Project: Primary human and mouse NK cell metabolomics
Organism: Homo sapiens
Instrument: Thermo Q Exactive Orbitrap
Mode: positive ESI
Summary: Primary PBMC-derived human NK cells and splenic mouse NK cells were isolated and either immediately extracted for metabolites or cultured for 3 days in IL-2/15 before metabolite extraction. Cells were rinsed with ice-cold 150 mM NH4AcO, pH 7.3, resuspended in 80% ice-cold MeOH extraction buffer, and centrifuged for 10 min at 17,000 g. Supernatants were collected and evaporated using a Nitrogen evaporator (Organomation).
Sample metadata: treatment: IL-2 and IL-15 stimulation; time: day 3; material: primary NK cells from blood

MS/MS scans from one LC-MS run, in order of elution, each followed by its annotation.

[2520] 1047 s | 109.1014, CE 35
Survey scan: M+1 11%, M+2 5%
strong (>30%): 67.055 [C5H7+ loss of C3H6] 81.071 [C6H9+ loss of C2H4] 109.102 [C8H13+ precursor]
medium (5-30%): 56.903
Result: Composition C8H13+; not identified further. (p = 1.00)

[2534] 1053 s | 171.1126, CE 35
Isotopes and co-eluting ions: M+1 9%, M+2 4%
strong (>30%): 125.108 [C7H13N2+ loss of CH2O2] 171.113 [C8H15N2O2+ precursor]
medium (5-30%): 72.045 [C3H6NO+ loss of C5H9NO] 89.071 [C3H9N2O+ loss of C5H6O]
weak (<5%): 83.086 [C6H11+ loss of C2H4N2O2] 108.081 126.092 [C7H12NO+ loss of CH3NO] 154.086 [C8H12NO2+ loss of NH3]
Result: Composition C8H15N2O2+; not identified further. (p = 0.99)

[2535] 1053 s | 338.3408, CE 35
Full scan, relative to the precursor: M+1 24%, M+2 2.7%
strong (>30%): 69.071 [C5H9+] 71.086 [C5H11+] 81.071 [C6H9+] 83.086 [C6H11+] 95.086 [C7H11+] 97.102 [C7H13+] 100.076 [C5H10NO+] 109.102 [C8H13+] 111.081 [C7H11O+] 111.118 [C8H15+] 135.117 [C10H15+]
medium (5-30%): 57.071 [C4H9+] 67.055 [C5H7+] 72.901 85.102 [C6H13+] 86.061 [C4H8NO+] 93.071 [C7H9+] 114.092 [C6H12NO+] 121.102 [C9H13+] 149.133 [C11H17+] 183.119 201.843
Result: Tentative: FA 22:1 amide (C22H43NO, [M+H]+).

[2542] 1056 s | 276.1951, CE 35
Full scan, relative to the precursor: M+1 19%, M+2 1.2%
strong (>30%): 234.185 [C15H24NO+ loss of C2H2O]
medium (5-30%): 57.071 [C4H9+] 177.127 [C12H17O+ loss of C5H9NO] 233.190 [C16H25O+ loss of HNCO]
Result: Composition C17H26NO2+; not identified further. (p = 0.99)

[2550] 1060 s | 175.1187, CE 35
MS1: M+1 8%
strong (>30%): 60.057 70.066 [C4H8N+] 116.071 [C5H10NO2+ from *CCCC(N)C(=O)O] 175.120 [C6H15N4O2+ precursor]
medium (5-30%): 59.945 88.023 102.122 130.033 130.098 [C5H12N3O+ loss of CH3NO] 158.094 [C6H12N3O2+ loss of NH3]
Result: C6H14N4O2, seen as [M+H]+. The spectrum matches Arginine, N=C(N)NCCCC(N)C(=O)O (MSI level 2).

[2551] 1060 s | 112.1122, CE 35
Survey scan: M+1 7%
strong (>30%): 95.086 [C7H11+ loss of NH3] 112.112 [C7H14N+ precursor]
medium (5-30%): 67.055 [C5H7+ loss of C2H7N] 95.061
Result: Composition C7H14N+; not identified further. (p = 1.00)

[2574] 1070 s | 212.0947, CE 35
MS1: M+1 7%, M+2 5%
strong (>30%): 212.095 [C7H18NO4S+ precursor]
medium (5-30%): 90.092 [C4H12NO+] 123.011 [C3H7O3S+ loss of C4H11NO]
weak (<5%): 58.066 [C3H8N+] 72.081 [C4H10N+] 88.076 [C4H10NO+] 168.069 [C5H14NO3S+ loss of C2H4O]
Result: Composition C7H18NO4S+; not identified further. (p = 1.00)

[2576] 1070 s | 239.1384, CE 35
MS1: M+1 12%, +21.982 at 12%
strong (>30%): 193.134 [C11H17N2O+ loss of CH2O2]
medium (5-30%): 165.139 [C10H17N2+ loss of C2H2O3] 212.128 [C11H18NO3+ loss of HCN] 239.139 [C12H19N2O3+ precursor]
weak (<5%): 56.051 [C3H6N+]
Result: Composition C12H19N2O3+; not identified further. Likely class: Carboxylic acids and derivatives. (p = 0.98).
Chance of each structure for C12H18N2O3 [M+H]+: O=C(O)C1C2CNCC(C2)C2CCCC(=O)N21 (0.04) | 2-amino-6-(2-formyl-5-methylpyrrol-1-yl)hexanoic acid, Cc1ccc(C=O)n1CCCCC(N)C(=O)O (in silico) (0.04) | O=C(O)C1CC2(CN1)CC1(CCCC1)NC2=O (0.03) | none of these (0.89)

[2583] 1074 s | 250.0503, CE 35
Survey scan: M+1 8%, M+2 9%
strong (>30%): 160.967 [C3H6KO3S+ loss of C4H11NO] 164.039 [C5H10NO3S+ loss of C2H7KO] 219.080 250.051 [C7H17KNO4S+ precursor]
medium (5-30%): 73.096
Result: Composition C7H17KNO4S+; not identified further. Another ion of the same compound would help confirm this. (p = 0.97)

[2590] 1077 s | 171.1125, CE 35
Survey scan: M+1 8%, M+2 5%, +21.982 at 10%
strong (>30%): 125.108 [C7H13N2+ loss of CH2O2] 171.113 [C8H15N2O2+ precursor]
medium (5-30%): 72.045 [C3H6NO+ loss of C5H9NO] 89.071 [C3H9N2O+ loss of C5H6O]
weak (<5%): 83.086 [C6H11+ loss of C2H4N2O2] 108.081 114.092 [C6H12NO+ loss of C2H3NO] 126.092 [C7H12NO+ loss of CH3NO] 142.086 [C7H12NO2+ loss of CH3N] 153.102 154.086 [C8H12NO2+ loss of NH3]
Result: Composition C8H15N2O2+; not identified further. (p = 0.99)

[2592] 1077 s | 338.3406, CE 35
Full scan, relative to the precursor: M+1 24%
strong (>30%): 69.071 [C5H9+] 71.086 [C5H11+] 81.071 [C6H9+] 83.086 [C6H11+] 85.102 [C6H13+] 95.086 [C7H11+] 97.102 [C7H13+] 107.086 [C8H11+] 109.102 [C8H13+] 135.117 [C10H15+]
medium (5-30%): 57.071 [C4H9+] 85.935 94.060 97.065 [C6H9O+] 100.077 [C5H10NO+] 105.142 111.081 [C7H11O+] 111.117 [C8H15+] 121.101 [C9H13+] 131.042 217.839
Result: [M+H]+ of C22H43NO. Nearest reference: FA 22:1 amide; the fit is partial.

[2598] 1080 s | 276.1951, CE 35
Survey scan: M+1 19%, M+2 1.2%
strong (>30%): 234.185 [C15H24NO+ loss of C2H2O]
medium (5-30%): 57.071 [C4H9+] 177.128 [C12H17O+ loss of C5H9NO] 233.190 [C16H25O+ loss of HNCO]
weak (<5%): 161.097 217.160 234.161
Result: Composition C17H26NO2+; not identified further. (p = 0.99)

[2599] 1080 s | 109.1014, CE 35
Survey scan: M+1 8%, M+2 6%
strong (>30%): 67.055 [C5H7+ loss of C3H6] 81.071 [C6H9+ loss of C2H4] 109.101 [C8H13+ precursor]
medium (5-30%): 55.087 64.909
Result: Composition C8H13+; not identified further. (p = 0.95)

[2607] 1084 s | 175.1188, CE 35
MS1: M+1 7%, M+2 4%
strong (>30%): 60.057 70.066 [C4H8N+] 88.022 116.071 [C5H10NO2+ from *CCCC(N)C(=O)O] 158.093 [C6H12N3O2+ loss of NH3] 175.120 [C6H15N4O2+ precursor]
medium (5-30%): 58.028 130.033 130.098 [C5H12N3O+ loss of CH3NO]
Result: Arginine, C6H14N4O2, [M+H]+, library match (level 2). SMILES N=C(N)NCCCC(N)C(=O)O

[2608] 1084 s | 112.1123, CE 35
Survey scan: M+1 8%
strong (>30%): 95.086 [C7H11+ loss of NH3] 112.112 [C7H14N+ precursor]
medium (5-30%): 67.055 [C5H7+ loss of C2H7N] 95.061
Result: Composition C7H14N+; not identified further. (p = 1.00)

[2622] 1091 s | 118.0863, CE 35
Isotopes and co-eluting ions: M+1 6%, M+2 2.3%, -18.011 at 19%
strong (>30%): 118.087 [C5H12NO2+ precursor]
medium (5-30%): 58.066 [C3H8N+ loss of C2H4O2]
weak (<5%): 59.074 84.906 94.944
Result: Composition C5H12NO2+; not identified further. (p = 1.00)

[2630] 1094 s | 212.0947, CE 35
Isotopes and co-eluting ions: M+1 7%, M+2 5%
strong (>30%): 212.095 [C7H18NO4S+ precursor]
medium (5-30%): 90.092 [C4H12NO+] 123.011 [C3H7O3S+ loss of C4H11NO]
weak (<5%): 58.066 [C3H8N+] 59.050 [C3H7O+] 72.081 [C4H10N+] 168.069 [C5H14NO3S+ loss of C2H4O]
Result: Composition C7H18NO4S+; not identified further. (p = 1.00)

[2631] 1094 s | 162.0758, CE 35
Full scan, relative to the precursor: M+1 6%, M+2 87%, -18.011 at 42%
strong (>30%): 97.029 [C5H5O2+ loss of CH7NO2] 144.066 [C6H10NO3+ loss of H2O] 162.076 [C6H12NO4+ precursor]
medium (5-30%): 57.086 57.914 84.045 [C4H6NO+ loss of C2H6O3] 85.018 93.129 96.045 [C5H6NO+ loss of CH6O3] 103.065 115.039 [C5H7O3+ loss of CH5NO]
Result: Composition C6H12NO4+; not identified further. (p = 0.95).
Chance of each structure: 8-oxa-6-azabicyclo[3.2.1]octane-2,3,4-triol, OC1C2CNC(O2)C(O)C1O as [M+H]+ (0.10) | Glucosamine, NC1C(O)OC(CO)C(O)C1O as [M+H-H2O]+ (0.06) | O=C1C(CO)CNC(O)C1O as [M+H]+ (in silico) (0.04) | none of these (0.80)

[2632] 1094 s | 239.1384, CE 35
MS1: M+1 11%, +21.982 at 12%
strong (>30%): 193.134 [C11H17N2O+ loss of CH2O2]
medium (5-30%): 164.107 [C10H14NO+ loss of C2H5NO2] 165.139 [C10H17N2+ loss of C2H2O3] 166.123 [C10H16NO+ loss of C2H3NO2] 212.129 [C11H18NO3+ loss of HCN] 239.139 [C12H19N2O3+ precursor]
weak (<5%): 51.907 89.060 92.907 194.941
Result: Composition C12H19N2O3+; not identified further. Likely class: Carboxylic acids and derivatives. (p = 0.98).
Chance of each structure for C12H18N2O3 [M+H]+: O=C(O)C1C2CNCC(C2)C2CCCC(=O)N21 (0.04) | 2-amino-6-(2-formyl-5-methylpyrrol-1-yl)hexanoic acid, Cc1ccc(C=O)n1CCCCC(N)C(=O)O (in silico) (0.04) | O=C(O)C1CC2(CN1)CC1(CCCC1)NC2=O (0.03) | none of these (0.89)

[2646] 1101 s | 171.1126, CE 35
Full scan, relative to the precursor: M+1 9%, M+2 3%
strong (>30%): 125.108 [C7H13N2+ loss of CH2O2] 171.113 [C8H15N2O2+ precursor]
medium (5-30%): 72.045 [C3H6NO+ loss of C5H9NO] 89.072 [C3H9N2O+ loss of C5H6O]
weak (<5%): 83.086 [C6H11+ loss of C2H4N2O2] 114.091 [C6H12NO+ loss of C2H3NO] 126.091 [C7H12NO+ loss of CH3NO] 142.087 [C7H12NO2+ loss of CH3N] 154.086 [C8H12NO2+ loss of NH3]
Result: Composition C8H15N2O2+; not identified further. (p = 0.99)

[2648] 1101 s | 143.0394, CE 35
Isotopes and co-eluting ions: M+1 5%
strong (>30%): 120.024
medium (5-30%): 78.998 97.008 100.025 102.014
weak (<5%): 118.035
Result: Unassigned.

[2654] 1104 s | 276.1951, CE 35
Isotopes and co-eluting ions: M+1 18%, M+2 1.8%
strong (>30%): 234.185 [C15H24NO+ loss of C2H2O]
medium (5-30%): 57.071 [C4H9+] 177.128 [C12H17O+ loss of C5H9NO] 233.190 [C16H25O+ loss of HNCO]
weak (<5%): 161.096 234.161
Result: Composition C17H26NO2+; not identified further. (p = 0.99)

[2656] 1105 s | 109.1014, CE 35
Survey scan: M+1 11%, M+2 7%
strong (>30%): 67.055 [C5H7+ loss of C3H6] 81.071 [C6H9+ loss of C2H4] 109.101 [C8H13+ precursor]
medium (5-30%): 79.055 [C6H7+ loss of C2H6] 79.063 99.883
Result: Composition C8H13+; not identified further. (p = 1.00)

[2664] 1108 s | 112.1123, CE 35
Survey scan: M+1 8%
strong (>30%): 95.086 [C7H11+ loss of NH3] 112.112 [C7H14N+ precursor]
medium (5-30%): 67.055 [C5H7+ loss of C2H7N] 95.061
Result: Composition C7H14N+; not identified further. (p = 1.00)

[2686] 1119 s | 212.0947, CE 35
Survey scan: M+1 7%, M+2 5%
strong (>30%): 212.095 [C7H18NO4S+ precursor]
medium (5-30%): 72.081 [C4H10N+] 90.092 [C4H12NO+] 123.011 [C3H7O3S+ loss of C4H11NO]
weak (<5%): 58.066 [C3H8N+] 88.076 [C4H10NO+] 168.069 [C5H14NO3S+ loss of C2H4O]
Result: Composition C7H18NO4S+; not identified further. (p = 1.00)
